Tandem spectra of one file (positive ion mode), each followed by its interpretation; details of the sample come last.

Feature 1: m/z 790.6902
519.4372 (100), 547.4688 (89), 521.4540 (60), 790.6854 (55, precursor), 493.4236 (43, C31H57O4+), 575.5017 (34, C37H67O4+), 545.4550 (34, C35H61O4+), 491.4083 (34, C31H55O4+), 549.4871 (20, C35H65O4+), 573.4860 (19, C37H65O4+), 517.4238 (13, C33H57O4+), 773.6625 (11, C49H89O6+ loss of NH3), 311.2584 (11, C19H35O3+), 603.5334 (7, C39H71O4+), 237.2212 (6, C16H29O+), 283.2269 (5, C17H31O3+), 285.2423 (5, C17H33O3+), 495.4392 (5, C31H59O4+), 788.1526 (4), 339.2898 (3), 219.2105 (3), 755.6499 (3)
Annotation: Level 3: TG 46:3 | C49H88O6 | [M+NH4]+. Only the total of carbons and double bonds is known. RT 9.7 min.

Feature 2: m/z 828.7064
828.7052 (100, precursor), 519.4404 (15, C33H59O4+), 557.4551 (12, C36H61O4+), 810.7625 (11), 559.4686 (11), 573.4855 (10, C37H65O4+), 507.4384 (9), 811.6777 (8, C52H91O6+ loss of NH3), 533.4556 (8, C34H61O4+), 585.4838 (8), 531.4398 (7, C34H59O4+), 561.4853 (5), 571.4706 (4, C37H63O4+), 505.4225 (4), 545.4547 (3, C35H61O4+), 543.4374 (2), 311.2569 (2, C19H35O3+), 587.5024 (2, C38H67O4+), 521.4554 (2, C33H61O4+), 597.4888 (2, C39H65O4+), 529.4218 (2), 575.5012 (2, C37H67O4+)
Annotation: triacylglycerol; TG 49:5; C52H90O6; [M+NH4]+. RT 9.7 min.

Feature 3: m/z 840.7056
840.7022 (100, precursor), 495.4397 (31, C31H59O4+), 571.4708 (21, C37H63O4+), 545.4560 (15, C35H61O4+), 823.6803 (15, C53H91O6+ loss of NH3), 519.4400 (14, C33H59O4+), 573.4854 (13, C37H65O4+), 569.4546 (12, C37H61O4+), 595.4716 (11, C39H63O4+), 517.4233 (9, C33H57O4+), 597.4863 (9, C39H65O4+), 543.4388 (7, C35H59O4+), 575.5012 (7, C37H67O4+), 493.4238 (6, C31H57O4+), 311.2535 (6), 599.5007 (5), 521.4561 (5, C33H61O4+), 623.5024 (4, C41H67O4+), 567.4402 (3, C37H59O4+), 541.4225 (2), 805.6716 (2, C53H89O5+ loss of H2O + NH3), 838.0060 (2)
Annotation: Lipid: TG 50:6 (C53H90O6, [M+NH4]+). RT 9.7 min.

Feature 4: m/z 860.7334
860.7386 (100, precursor), 549.4869 (29, C35H65O4+), 577.5169 (26, C37H69O4+), 575.5002 (20), 843.7036 (11), 547.4682 (7), 100.1130 (6), 88.0773 (5), 573.4861 (3, C37H65O4+), 313.2741 (3, C19H37O3+), 825.6926 (3), 339.2873 (3), 587.4719 (2, C37H63O5+), 589.4811 (2, C37H65O5+), 561.4500 (2, C35H61O5+), 563.5111 (2), 311.2572 (1, C19H35O3+), 561.4985 (1), 603.5330 (1, C39H71O4+), 601.5134 (1), 569.4590 (1), 543.4341 (1)
Annotation: The ion is C53H98NO7+. Likely class: Glycerolipids. RT 9.7 min.

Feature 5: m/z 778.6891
507.4393 (100, C32H59O4+), 778.6877 (73, precursor), 535.4704 (55, C34H63O4+), 521.4552 (38, C33H61O4+), 547.4713 (37, C35H63O4+), 533.4556 (33, C34H61O4+), 519.4399 (30, C33H59O4+), 479.4088 (27, C30H55O4+), 493.4243 (25, C31H57O4+), 561.4861 (19, C36H65O4+), 481.4244 (16, C30H57O4+), 575.5017 (14, C37H67O4+), 505.4242 (13, C32H57O4+), 509.4550 (9, C32H61O4+), 563.5024 (8, C36H67O4+), 522.5236 (8, C34H68NO2+), 549.4878 (7, C35H65O4+), 761.6622 (5, C48H89O6+ loss of NH3), 311.2587 (4), 603.5327 (4), 237.2216 (3), 760.7466 (3)
Annotation: [M+NH4]+ of TG 45:2, C48H88O6 (rule-based lipid annotation). Only the total of carbons and double bonds is known. RT 9.7 min.

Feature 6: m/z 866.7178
866.7178 (100, precursor), 521.4539 (86), 595.4698 (25, C39H63O4+), 849.6938 (22, C55H93O6+ loss of NH3), 593.5104 (21), 621.4853 (21, C41H65O4+), 545.4548 (11, C35H61O4+), 311.2445 (10), 519.4377 (8), 551.5008 (8), 623.5000 (8), 547.4691 (7), 571.4700 (6, C37H63O4+), 597.4847 (6), 649.5156 (6), 565.4791 (5), 567.4384 (5, C37H59O4+), 293.2263 (4, C22H29+), 569.4552 (4, C37H61O4+), 579.5302 (4), 285.2410 (3), 543.4372 (3)
Annotation: Lipid: TG 52:7 (C55H92O6, [M+NH4]+). Sum composition; the individual chains are not resolved. RT 9.8 min.

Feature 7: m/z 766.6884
521.4525 (100), 495.4370 (100), 493.4224 (76), 549.4842 (73), 523.4690 (59), 766.6852 (45, precursor), 467.4082 (31, C29H55O4+), 577.5175 (12, C37H69O4+), 551.5022 (8, C35H67O4+), 285.2427 (7, C17H33O3+), 211.2064 (4, C14H27O+), 313.2739 (4, C19H37O3+), 237.2214 (4, C16H29O+), 749.6615 (4), 764.2341 (4), 239.2371 (3), 257.2113 (2), 465.3938 (2), 183.1745 (2), 219.2113 (2), 519.7867 (2), 135.1175 (2)
Annotation: [M+NH4]+ of TG 44:1, C47H88O6 (rule-based lipid annotation). Only the total of carbons and double bonds is known. RT 9.9 min.

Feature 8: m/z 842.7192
842.7175 (100, precursor), 573.4863 (96, C37H65O4+), 571.4708 (82, C37H63O4+), 547.4711 (74, C35H63O4+), 545.4554 (64, C35H61O4+), 521.4559 (52, C33H61O4+), 519.4402 (50, C33H59O4+), 575.5023 (45, C37H67O4+), 825.6952 (40, C53H93O6+ loss of NH3), 599.5031 (30, C39H67O4+), 543.4405 (24, C35H59O4+), 311.2592 (20, C19H35O3+), 601.5188 (16, C39H69O4+), 597.4880 (15, C39H65O4+), 807.6827 (9), 261.2218 (6, C18H29O+), 339.2906 (6, C21H39O3+), 569.4554 (6, C37H61O4+), 840.0154 (5), 283.2274 (5, C17H31O3+), 287.2383 (5, C20H31O+), 237.2221 (5, C16H29O+)
Annotation: Lipid: TG 50:5 (C53H92O6, [M+NH4]+). Only the total of carbons and double bonds is known. RT 9.9 min.

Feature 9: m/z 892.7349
892.7344 (100, precursor), 547.4695 (98), 621.4858 (56, C41H65O4+), 577.5173 (29, C37H69O4+), 875.7145 (28, C57H95O6+ loss of NH3), 593.5112 (20), 311.2515 (18), 619.5281 (17, C39H71O5+), 595.4698 (9, C39H63O4+), 649.5156 (9), 601.5184 (9, C39H69O4+), 575.5020 (8, C37H67O4+), 623.5023 (7, C41H67O4+), 857.7525 (7), 647.5047 (6, C43H67O4+), 293.2269 (5, C22H29+), 591.4957 (5), 571.4698 (4, C37H63O4+), 889.8693 (4), 237.2217 (4), 605.5504 (3), 545.4548 (3)
Annotation: [M+NH4]+ of TG 54:8, C57H94O6 (rule-based lipid annotation). Sum composition; the individual chains are not resolved. RT 9.9 min.

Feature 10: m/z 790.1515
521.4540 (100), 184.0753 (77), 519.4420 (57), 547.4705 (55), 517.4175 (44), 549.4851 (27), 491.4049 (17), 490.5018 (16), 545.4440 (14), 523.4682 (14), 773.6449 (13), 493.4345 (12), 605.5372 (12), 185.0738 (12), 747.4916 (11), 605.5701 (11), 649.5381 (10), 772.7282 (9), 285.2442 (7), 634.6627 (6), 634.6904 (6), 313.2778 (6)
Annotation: No annotation. RT 9.9 min.

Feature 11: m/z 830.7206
830.7162 (100, precursor), 559.4695 (43), 561.4854 (34), 533.4543 (27, C34H61O4+), 521.4539 (25), 575.5012 (23, C37H67O4+), 573.4848 (20), 535.4695 (18), 507.4397 (16, C32H59O4+), 545.4550 (16, C35H61O4+), 547.4691 (15), 531.4384 (14), 813.6919 (13), 587.5008 (13), 585.4841 (8), 571.4690 (7), 311.2586 (6, C19H35O3+), 599.5013 (5, C39H67O4+), 589.5145 (4), 812.7833 (4), 601.5159 (4), 509.4556 (4, C32H61O4+)
Annotation: Precursor ion composition C52H96NO6+; no structure assigned. RT 9.9 min.

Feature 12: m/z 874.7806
874.7692 (100), 100.1135 (25), 575.4999 (4), 83.0872 (2), 620.4702 (2), 577.5160 (1), 184.0736 (1), 603.5339 (1, C39H71O4+), 857.7318 (1)
Annotation: The ion is C55H104NO6+. RT 9.9 min.

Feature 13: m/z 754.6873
754.6877 (100, precursor), 509.4557 (70, C32H61O4+), 481.4241 (52, C30H57O4+), 495.4390 (44, C31H59O4+), 537.4863 (30, C34H65O4+), 523.4711 (27, C33H63O4+), 551.5027 (13, C35H67O4+), 467.4081 (6, C29H55O4+), 565.5164 (2), 719.6799 (2), 211.2048 (2), 453.3924 (1), 239.2348 (1), 752.2845 (1), 95.0865 (1), 454.4330 (1)
Annotation: Lipid: TG 43:0 (C46H88O6, [M+NH4]+). RT 10.0 min.

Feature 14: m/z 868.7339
868.7316 (100, precursor), 547.4713 (55, C35H63O4+), 597.4861 (41, C39H65O4+), 599.5019 (33, C39H67O4+), 851.7097 (30, C55H95O6+ loss of NH3), 545.4550 (30, C35H61O4+), 573.4873 (28, C37H65O4+), 571.4712 (27, C37H63O4+), 521.4566 (24, C33H61O4+), 601.5173 (16, C39H69O4+), 549.4859 (15, C35H65O4+), 569.4554 (12, C37H61O4+), 311.2585 (11, C19H35O3+), 625.5167 (10, C41H69O4+), 523.4697 (10), 623.5007 (10), 595.4708 (7, C39H63O4+), 287.2372 (5, C20H31O+), 339.2896 (5, C21H39O3+), 833.6996 (5, C55H93O5+ loss of H2O + NH3), 603.5297 (4), 337.2728 (4, C21H37O3+)
Annotation: [M+NH4]+ of TG 52:6, C55H94O6 (rule-based lipid annotation). Sum composition; the individual chains are not resolved. RT 10.0 min.

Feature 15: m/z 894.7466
894.7462 (100), 573.4853 (34), 623.5007 (28), 877.7250 (23, C57H97O6+ loss of NH3), 547.4700 (17, C35H63O4+), 575.5021 (16, C37H67O4+), 597.4854 (16, C39H65O4+), 521.4558 (9, C33H61O4+), 595.4714 (8, C39H63O4+), 599.5004 (8), 625.5139 (7), 571.4678 (6), 311.2580 (6, C19H35O3+), 549.4807 (5, C34H63NO4+•), 649.5179 (4, C43H69O4+), 651.5300 (3), 339.2856 (3), 287.2373 (3, C20H31O+), 337.2746 (3, C21H37O3+), 313.2515 (2, C22H33O+), 548.4730 (2), 859.7111 (2)
Annotation: triacylglycerol; TG 54:7; C57H96O6; [M+NH4]+. RT 10.0 min.

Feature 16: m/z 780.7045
509.4547 (100, C32H61O4+), 535.4705 (87, C34H63O4+), 780.7014 (76, precursor), 521.4553 (73, C33H61O4+), 507.4398 (67, C32H59O4+), 549.4863 (41, C35H65O4+), 537.4863 (34, C34H65O4+), 481.4246 (27, C30H57O4+), 563.5023 (26, C36H67O4+), 523.4716 (26, C33H63O4+), 495.4398 (25, C31H59O4+), 493.4243 (10, C31H57O4+), 577.5173 (10, C37H69O4+), 763.6758 (3), 285.2428 (3), 551.4990 (3), 313.2746 (3), 778.2010 (3), 299.2590 (3), 237.2213 (3), 565.5178 (2), 211.2055 (2)
Annotation: Level 3: TG 45:1 | C48H90O6 | [M+NH4]+. Only the total of carbons and double bonds is known. RT 10.0 min.

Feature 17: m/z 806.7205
535.4679 (100), 547.4691 (54), 806.7153 (51), 521.4540 (50), 549.4850 (47), 561.4858 (47, C36H65O4+), 507.4384 (44), 563.5010 (40), 533.4542 (37, C34H61O4+), 509.4542 (28), 575.5016 (24, C37H67O4+), 537.4870 (9, C34H65O4+), 519.4382 (9), 589.5172 (8, C38H69O4+), 789.6904 (7), 577.5174 (5, C37H69O4+), 311.2574 (5, C19H35O3+), 523.4693 (4), 237.2211 (4, C16H29O+), 299.2577 (4, C18H35O3+), 603.5322 (4), 804.1282 (4)
Annotation: Level 3: TG 47:2 | C50H92O6 | [M+NH4]+. RT 10.0 min.

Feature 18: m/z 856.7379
856.7328 (100, precursor), 547.4711 (31, C35H63O4+), 585.4875 (22, C38H65O4+), 587.5014 (16, C38H67O4+), 533.4556 (14, C34H61O4+), 839.7094 (13, C54H95O6+ loss of NH3), 535.4705 (13, C34H63O4+), 559.4706 (12, C36H63O4+), 601.5181 (11, C39H69O4+), 561.4872 (10, C36H65O4+), 557.4522 (7), 571.4708 (7, C37H63O4+), 599.5026 (6, C39H67O4+), 573.4857 (6, C37H65O4+), 613.5155 (5), 549.4846 (5), 589.5189 (5, C38H69O4+), 311.2581 (5, C19H35O3+), 521.4538 (5), 597.4871 (4, C39H65O4+), 611.4985 (4), 838.7951 (3)
Annotation: Level 3: TG 51:5 | C54H94O6 | [M+NH4]+. Sum composition; the individual chains are not resolved. RT 10.0 min.

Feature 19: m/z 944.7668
944.7645 (100, precursor), 599.5016 (39, C39H67O4+), 621.4848 (19), 623.5003 (12), 927.7399 (11, C61H99O6+ loss of NH3), 673.5170 (8, C45H69O4+), 311.2539 (6), 603.5318 (5), 647.4990 (4), 671.5002 (4), 649.5169 (4, C43H69O4+), 313.2724 (2), 385.2716 (2), 597.4852 (2), 339.2889 (2, C21H39O3+), 645.5406 (2), 941.7370 (2), 645.4880 (1), 293.2262 (1), 271.2416 (1), 601.5167 (1), 627.5294 (1)
Annotation: Level 3: TG 58:10 | C61H98O6 | [M+NH4]+. Only the total of carbons and double bonds is known. RT 10.1 min.

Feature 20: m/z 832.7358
561.4837 (100), 832.7300 (67), 535.4694 (63), 547.4690 (62), 533.4537 (51), 575.5002 (49), 573.4853 (34), 563.5005 (28), 589.5164 (23), 549.4860 (20, C35H65O4+), 587.5010 (19, C38H67O4+), 559.4697 (17), 815.7088 (14), 521.4544 (10, C33H61O4+), 601.5159 (9), 311.2576 (8, C19H35O3+), 603.5315 (6), 545.4545 (6, C35H61O4+), 339.2880 (5, C21H39O3+), 509.4563 (5, C32H61O4+), 237.2209 (4, C16H29O+), 325.2729 (4)
Annotation: [M+NH4]+ of TG 49:3, C52H94O6 (rule-based lipid annotation). RT 10.1 min.

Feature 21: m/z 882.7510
882.7471 (100, precursor), 537.4844 (17), 573.4855 (14, C37H65O4+), 865.7203 (12), 561.4849 (11), 611.5005 (10), 585.4822 (7), 559.4668 (7), 535.4682 (7), 613.5156 (5), 623.4977 (5), 609.4802 (4, C39H63NO4+•), 547.4677 (4), 800.6738 (4, C50H90NO6+ loss of C6H10), 575.5003 (4), 583.4685 (3), 587.5025 (3, C38H67O4+), 597.4856 (3, C39H65O4+), 563.4982 (3), 311.2560 (2), 864.8132 (2), 625.5158 (2)
Annotation: Level 4: C56H100NO6+. RT 10.1 min.

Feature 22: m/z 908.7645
908.7640 (100, precursor), 563.4998 (15), 891.7363 (11), 637.5142 (7), 587.4995 (6), 826.6932 (6, C52H92NO6+ loss of C6H10), 609.4860 (5, C40H65O4+), 611.5010 (4, C40H67O4+), 575.5017 (4, C37H67O4+), 561.4845 (4), 599.4997 (4), 890.8282 (3), 535.4688 (3), 649.5163 (3), 623.4994 (3), 589.5176 (2, C38H69O4+), 585.4810 (2, C37H63NO4+•), 613.5189 (2, C40H69O4+), 621.4811 (2, C40H63NO4+•), 339.2872 (1), 573.4824 (1), 625.5127 (1)
Annotation: Level 4: C58H102NO6+. RT 10.1 min.

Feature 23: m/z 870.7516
547.4679 (100), 870.7439 (94), 601.5137 (85), 599.4986 (82), 573.4833 (77), 549.4842 (72), 575.4996 (68), 571.4685 (58), 853.7224 (50), 603.5302 (32), 597.4834 (21), 311.2574 (20, C19H35O3+), 339.2880 (16, C21H39O3+), 625.5161 (15), 627.5307 (14), 835.7117 (11), 289.2519 (10, C20H33O+), 287.2362 (8, C20H31O+), 271.2419 (7, C20H31+), 313.2724 (7, C19H37O3+), 867.9565 (7), 545.4539 (6)
Annotation: Level 4: C55H100NO6+. RT 10.1 min.

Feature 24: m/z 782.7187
509.4547 (100, C32H61O4+), 782.7184 (69, precursor), 537.4858 (69, C34H65O4+), 523.4706 (59, C33H63O4+), 551.5014 (35, C35H67O4+), 495.4396 (13, C31H59O4+), 565.5172 (8, C36H69O4+), 481.4232 (3), 239.2373 (2), 211.2059 (1), 780.2152 (1)
Annotation: triacylglycerol; TG 45:0; C48H92O6; [M+NH4]+. Only the total of carbons and double bonds is known. RT 10.2 min.

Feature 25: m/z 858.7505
858.7493 (100, precursor), 549.4873 (44, C35H65O4+), 587.5020 (35, C38H67O4+), 561.4874 (33, C36H65O4+), 535.4713 (32, C34H63O4+), 559.4716 (30, C36H63O4+), 589.5176 (26, C38H69O4+), 573.4861 (21, C37H65O4+), 563.5032 (17, C36H67O4+), 841.7261 (16, C54H97O6+ loss of NH3), 603.5342 (16, C39H71O4+), 585.4865 (12, C38H65O4+), 601.5180 (11, C39H69O4+), 599.5021 (10, C39H67O4+), 575.5038 (10, C37H67O4+), 613.5179 (9, C40H69O4+), 547.4712 (6, C35H63O4+), 537.4874 (5, C34H65O4+), 311.2582 (4, C19H35O3+), 339.2900 (4, C21H39O3+), 823.7137 (4), 615.5322 (3, C40H71O4+)
Annotation: triacylglycerol; TG 51:4; C54H96O6; [M+NH4]+. Sum composition; the individual chains are not resolved. RT 10.2 min.

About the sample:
Source: Homo sapiens
Sample: method: positive mode QTOF; strain: Huh-7; material: cultured liver cells
Study: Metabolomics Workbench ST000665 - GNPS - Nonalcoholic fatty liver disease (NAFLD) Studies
